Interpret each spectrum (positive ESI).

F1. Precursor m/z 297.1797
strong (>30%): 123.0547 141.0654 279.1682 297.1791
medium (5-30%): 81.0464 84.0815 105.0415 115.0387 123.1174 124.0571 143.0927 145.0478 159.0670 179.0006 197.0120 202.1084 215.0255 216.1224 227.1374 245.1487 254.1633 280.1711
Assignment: Composition C15H25N2O4+; not identified further. (p = 0.98). It comes off at 2.9 min.
Fragment ions: 81.0464 C4H5N2+; 84.0815 C5H10N+; 115.0387 C5H7O3+ (loss of C10H18N2O); 123.0547 C6H7N2O+ (loss of C9H18O3); 123.1174 C9H15+ (loss of C6H10N2O4); 141.0654 C6H9N2O2+ (loss of C9H16O2); 159.0670 C7H11O4+ (loss of C8H14N2); 202.1084 C9H16NO4+ (loss of C6H9N); 216.1224 C10H18NO4+ (loss of C5H7N); 227.1374 C11H19N2O3+ (loss of C4H6O); 245.1487 C11H21N2O4+ (loss of C4H4); 279.1682 C15H23N2O3+ (loss of H2O); 297.1791 C15H25N2O4+ (precursor)

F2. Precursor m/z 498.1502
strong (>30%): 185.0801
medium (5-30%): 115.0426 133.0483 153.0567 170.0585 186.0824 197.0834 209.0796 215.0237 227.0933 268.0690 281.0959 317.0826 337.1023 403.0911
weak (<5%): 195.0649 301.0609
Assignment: Composition C19H29N3NaO9S+; not identified further. Another ion of the same compound would help confirm this. (p = 0.93). It comes off at 2.5 min.

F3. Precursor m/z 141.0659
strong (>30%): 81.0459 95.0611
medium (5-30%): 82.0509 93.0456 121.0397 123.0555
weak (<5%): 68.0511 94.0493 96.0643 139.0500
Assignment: Composition C6H9N2O2+; not identified further. Class: Azoles. (p = 1.00). It comes off at 0.3 min.
Fragment ions: 81.0459 C4H5N2+ (loss of C2H4O2); 93.0456 C5H5N2+ (loss of CH4O2); 95.0611 C5H7N2+ (loss of CH2O2); 123.0555 C6H7N2O+ (loss of H2O)

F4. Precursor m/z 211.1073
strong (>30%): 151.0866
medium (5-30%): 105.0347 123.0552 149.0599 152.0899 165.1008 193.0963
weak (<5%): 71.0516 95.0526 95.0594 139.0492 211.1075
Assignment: Ion formula probably C10H15N2O3+. (p = 0.51). It comes off at 0.4 min.
Fragment ions: 105.0347 C7H5O+ (loss of C3H10N2O2); 123.0552 C6H7N2O+ (loss of C4H8O2); 149.0599 C9H9O2+ (loss of CH6N2O); 151.0866 C8H11N2O+ (loss of C2H4O2); 165.1008 C9H13N2O+ (loss of CH2O2); 193.0963 C10H13N2O2+ (loss of H2O); 211.1075 C10H15N2O3+ (precursor)

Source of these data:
Organism: Homo sapiens
Instrument: maXis
Preparation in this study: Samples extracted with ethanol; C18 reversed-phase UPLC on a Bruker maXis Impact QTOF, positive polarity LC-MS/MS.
Clinical group: healthy late preterm infant
Material: skin swab
Method: C18 RP-UPLC maXis Impact positive mode
Accession: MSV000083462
